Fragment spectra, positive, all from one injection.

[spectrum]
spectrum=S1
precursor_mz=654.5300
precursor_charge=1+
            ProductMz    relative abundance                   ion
              416.299                     6          C22H42NO6+
              398.291                    28          C22H40NO5+
              268.264                     8           C17H34NO+
              251.238                     5
              243.842                     4
              233.226                     7             C17H29+
              148.060                    69           C5H10NO4+
              135.117                     4             C10H15+
              130.892                     3
              130.050                   100            C5H8NO3+
              121.101                     5              C9H13+
              111.117                     6              C8H15+
              109.101                     6              C8H13+
              107.085                     4
              102.055                    47            C4H8NO2+
               97.101                     9              C7H13+
               95.086                     6              C7H11+
               84.044                    53             C4H6NO+
               83.085                     3
               81.070                     7               C6H9+
               69.070                     6               C5H9+
Likely formula C38H71NO7 ([M+H]+, ion C38H72NO7+). Likely class: Carboxylic acids and derivatives. Confidence 0.95. Retention 10.1 min.
Candidates for C38H71NO7 [M+H]+, with the chance of each: CCCCCCCCCCCCCCCC(=O)OCCCCCCCCCCCCCCCCC(=O)NC(CCC(=O)O)C(=O)O (in silico) (0.13); CCCCCCCCCCCCCCOC(=O)CCC(NC(=O)CCCC(=O)O)C(=O)OCCCCCCCCCCCCCC (0.05); CCCCCCCCCCCCCCCC(=O)OC(CCCCCCCCCCCCCC)CC(=O)NC(CCC(=O)O)C(=O)O (in silico) (0.04); not listed (0.78)

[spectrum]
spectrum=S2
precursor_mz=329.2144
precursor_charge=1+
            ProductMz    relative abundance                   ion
              186.938                     4
              143.016                    52 C6H7O2S+ (loss of C12H26O)
              115.021                    28             C5H7OS+
               94.035                     3
               89.006                    27             C3H5OS+
               73.029                     5             C3H5O2+
               55.018                   100              C3H3O+
Precursor ion composition C18H33O3S+; no structure assigned. Retention 10.5 min.

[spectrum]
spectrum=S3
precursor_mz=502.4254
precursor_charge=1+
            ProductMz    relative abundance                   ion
              502.425                    46 C32H56NO3+ (precursor)
              446.362                    32 C28H48NO3+ (loss of C4H8)
              418.368                    40 C27H48NO2+ (loss of C5H8O)
              416.351                     7 C27H46NO2+ (loss of C5H10O)
              400.357                    61 C27H46NO+ (loss of C5H10O2)
              362.304                     8 C23H40NO2+ (loss of C9H16O)
              344.294                     7 C23H38NO+ (loss of C9H18O2)
              332.296                    27 C22H38NO+ (loss of C10H18O2)
              330.280                     5 C22H36NO+ (loss of C10H20O2)
              248.200                     5
              192.138                   100           C12H18NO+
              180.138                    11           C11H18NO+
              164.143                    23            C11H18N+
              150.091                     6            C9H12NO+
              121.136                     3
              108.081                    15             C7H10N+
              104.853                     4
               94.065                     5              C6H8N+
               85.065                    27              C5H9O+
               57.070                    35               C4H9+
Best ion formula, uncertain: C32H56NO3+. Confidence 0.83. Retention 9.6 min.

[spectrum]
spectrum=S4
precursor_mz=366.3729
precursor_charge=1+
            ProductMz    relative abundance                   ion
              366.373                   100 C24H48NO+ (precursor)
              282.280                     4 C18H36NO+ (loss of C6H12)
              226.217                     5 C14H28NO+ (loss of C10H20)
              198.185                     4 C12H24NO+ (loss of C12H24)
              184.169                     7 C11H22NO+ (loss of C13H26)
              170.154                     8 C10H20NO+ (loss of C14H28)
              156.138                     3            C9H18NO+
              142.123                     3            C8H16NO+
              121.102                     4              C9H13+
               97.101                     6              C7H13+
               95.086                     5              C7H11+
               88.112                    76             C5H14N+
               83.085                     5              C6H11+
               71.086                    26              C5H11+
               69.070                    11               C5H9+
               57.070                     9               C4H9+
               55.055                     3               C4H7+
Likely formula C24H47NO ([M+H]+, ion C24H48NO+). Likely class: Fatty Acyls. Confidence 0.92. Retention 9.3 min.
Candidates for C24H47NO [M+H]+, with the chance of each: amylamine-C19:1, CCCCCCCCC=CCCCCCCCCC(=O)NCCCCC (0.28); not listed (0.72)

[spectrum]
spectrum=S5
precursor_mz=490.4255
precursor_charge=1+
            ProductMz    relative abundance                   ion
              490.426                    41 C31H56NO3+ (precursor)
              406.368                    55 C26H48NO2+ (loss of C5H8O)
              399.472                     5
              388.357                   100 C26H46NO+ (loss of C5H10O2)
              332.294                    12 C22H38NO+ (loss of C9H18O2)
              296.338                     5
              261.203                     4
              150.128                    10            C10H16N+
              117.021                     5
               85.065                    16              C5H9O+
               69.054                     3
               57.070                    27               C4H9+
Best ion formula, uncertain: C31H56NO3+. Confidence 0.71. Retention 9.6 min.

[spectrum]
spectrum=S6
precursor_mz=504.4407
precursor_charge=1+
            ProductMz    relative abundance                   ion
              504.440                    48 C32H58NO3+ (precursor)
              497.353                     4
              486.431                    49 C32H56NO2+ (loss of H2O)
              476.446                     4 C31H58NO2+ (loss of CO)
              458.430                     7
              420.384                    71 C27H50NO2+ (loss of C5H8O)
              418.368                     4
              402.373                   100 C27H48NO+ (loss of C5H10O2)
              365.392                     3
              337.331                     4
              332.294                    14 C22H38NO+ (loss of C10H20O2)
              315.153                     3
              272.722                     3
              186.895                     4
              164.143                    10            C11H18N+
              161.817                     4
              152.143                     5            C10H18N+
               90.881                     3
               85.065                    23              C5H9O+
               57.070                    31               C4H9+
Likely formula C32H57NO3 ([M+H]+, ion C32H58NO3+). Confidence 0.71. Retention 9.7 min.

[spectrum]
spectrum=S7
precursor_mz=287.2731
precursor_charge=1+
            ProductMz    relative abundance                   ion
              287.273                    92 C21H35+ (precursor)
              231.210                     8 C17H27+ (loss of C4H8)
              217.195                    13 C16H25+ (loss of C5H10)
              203.179                    11 C15H23+ (loss of C6H12)
              191.179                    16 C14H23+ (loss of C7H12)
              177.164                    31 C13H21+ (loss of C8H14)
              175.148                    11 C13H19+ (loss of C8H16)
              163.148                   100 C12H19+ (loss of C9H16)
              161.132                    11 C12H17+ (loss of C9H18)
              151.148                     5 C11H19+ (loss of C10H16)
              149.132                    50 C11H17+ (loss of C10H18)
              147.117                     8 C11H15+ (loss of C10H20)
              137.132                    13 C10H17+ (loss of C11H18)
              135.116                    21 C10H15+ (loss of C11H20)
              133.101                     6 C10H13+ (loss of C11H22)
              123.117                    27 C9H15+ (loss of C12H20)
              121.101                    30 C9H13+ (loss of C12H22)
              111.117                     6 C8H15+ (loss of C13H20)
              109.101                    49 C8H13+ (loss of C13H22)
              107.085                    34 C8H11+ (loss of C13H24)
              105.070                     6 C8H9+ (loss of C13H26)
               97.101                     7 C7H13+ (loss of C14H22)
               95.086                    46 C7H11+ (loss of C14H24)
               93.070                    12 C7H9+ (loss of C14H26)
               83.086                    14              C6H11+
               81.070                    32               C6H9+
               69.070                    24               C5H9+
               57.070                     9               C4H9+
Composition C21H35+; not identified further. Confidence 1.00. Retention 9.0 min.

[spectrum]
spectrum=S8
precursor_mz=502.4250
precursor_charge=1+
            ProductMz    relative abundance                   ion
              502.426                   100 C32H56NO3+ (precursor)
              484.413                    18 C32H54NO2+ (loss of H2O)
              446.400                    34 C29H52NO2+ (loss of C3H4O)
              428.390                    27 C29H50NO+ (loss of C3H6O2)
              345.367                     4
              286.801                     4
              258.171                     5
              190.159                     8            C13H20N+
              120.079                     4
              117.122                     4
               97.904                     4
               70.988                     3
               57.034                     4              C3H5O+
Composition C32H56NO3+; not identified further. Confidence 0.99. Retention 9.2 min.
Candidates for C32H55NO3 [M+H]+, with the chance of each: CCCCN(C)C(=O)CCCCCCCC1CC2CC(=O)CCC2(C)C2CCC3(C)C(O)CCC3C12 (0.06); CCCCCCCCCN(CC1(O)CCC2(C)C(CCC3C4CCC(=O)C4(C)CCC32)C1)C(=O)CC (0.04); CCC(=O)NCCCCCCCCCCC1CC2CC(=O)CCC2(C)C2CCC3(C)C(O)CCC3C12 (in silico) (0.03); not listed (0.87)

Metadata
Source given for the study: environmental samples
MS platform: Q Exactive
Study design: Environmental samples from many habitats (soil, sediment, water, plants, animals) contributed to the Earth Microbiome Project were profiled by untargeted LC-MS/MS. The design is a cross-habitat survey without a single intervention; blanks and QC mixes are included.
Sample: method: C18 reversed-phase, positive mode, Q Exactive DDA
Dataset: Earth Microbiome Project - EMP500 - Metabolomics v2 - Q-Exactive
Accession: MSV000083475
